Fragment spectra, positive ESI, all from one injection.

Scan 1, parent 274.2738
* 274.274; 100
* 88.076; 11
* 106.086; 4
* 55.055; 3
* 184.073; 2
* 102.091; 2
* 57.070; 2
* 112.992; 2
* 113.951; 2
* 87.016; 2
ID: Fragment formulas: 106.086 C4H12NO2+, 88.076 C4H10NO+. The ion is C16H36NO2+. Retention time: 403 s.
Chance of each structure: Palmitic acid, CCCCCCCCCCCCCCCC(=O)O as [M+NH4]+: 0.30; Lauryldiethanolamine, CCCCCCCCCCCCN(CCO)CCO as [M+H]+: 0.30; something else: 0.40

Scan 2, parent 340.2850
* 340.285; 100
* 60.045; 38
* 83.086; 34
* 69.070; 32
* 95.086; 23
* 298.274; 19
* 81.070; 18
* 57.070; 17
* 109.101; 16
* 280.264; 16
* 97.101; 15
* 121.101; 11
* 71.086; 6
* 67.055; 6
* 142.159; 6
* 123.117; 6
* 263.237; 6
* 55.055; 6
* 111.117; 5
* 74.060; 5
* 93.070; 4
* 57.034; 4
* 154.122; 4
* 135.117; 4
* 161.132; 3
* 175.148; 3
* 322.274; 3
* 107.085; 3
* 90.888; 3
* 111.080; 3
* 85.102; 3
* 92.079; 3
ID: Fragment formulas: 95.086 C7H11+, 83.086 C6H11+, 81.070 C6H9+, 69.070 C5H9+. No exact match. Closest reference: MG 18:1 ([M+H-H2O]+ 339.2894), shifted by +0.9952 (+N -CH). 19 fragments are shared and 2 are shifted. That gives C20H38NO3+. The formula is firmer than the structure. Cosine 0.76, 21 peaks. Retention time: 432 s.

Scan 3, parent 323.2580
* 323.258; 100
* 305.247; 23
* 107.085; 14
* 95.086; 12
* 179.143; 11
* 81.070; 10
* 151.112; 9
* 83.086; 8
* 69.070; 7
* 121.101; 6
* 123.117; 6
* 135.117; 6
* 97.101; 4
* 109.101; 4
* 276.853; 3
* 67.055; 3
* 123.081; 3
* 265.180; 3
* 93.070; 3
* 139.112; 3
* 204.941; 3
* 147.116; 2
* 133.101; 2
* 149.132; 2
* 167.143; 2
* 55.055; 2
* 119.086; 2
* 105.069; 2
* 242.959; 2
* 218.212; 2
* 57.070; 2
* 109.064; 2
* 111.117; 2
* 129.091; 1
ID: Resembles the [M+H-H2O]+ spectrum of FA 18:1;O2 (m/z 297.2424); the precursor differs by +C2H2. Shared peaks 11, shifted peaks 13. Ion formula C20H35O3+. The formula is firmer than the structure. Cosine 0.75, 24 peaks. Retention time: 476 s.

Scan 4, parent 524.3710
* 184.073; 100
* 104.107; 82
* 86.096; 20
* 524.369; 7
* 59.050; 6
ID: Main product ions: 184.073 C5H15NO4P+, 104.107 C5H14NO+, 86.096 C5H12N+. The ion is C26H55NO7P+. Retention time: 494 s.

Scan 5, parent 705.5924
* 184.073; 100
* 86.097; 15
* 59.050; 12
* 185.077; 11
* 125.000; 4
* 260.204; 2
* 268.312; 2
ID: Assigned ions: 184.073 C5H15NO4P+, 86.097 C5H12N+, 59.050 C3H7O+. Fragments are those of a sphingomyelin. Mass fits SM 34:0;O2, C39H81N2O6P, as [M+H]+. Only the total of carbons and double bonds is known. Retention time: 510 s.

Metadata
Organism: Mus musculus
Instrument: Q Exactive
Extract: methanol-water (1:1)
Material: caecum
Method: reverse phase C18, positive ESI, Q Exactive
Study: ABX 3D Mouse Plates 1-16
Tags: 3DMouse
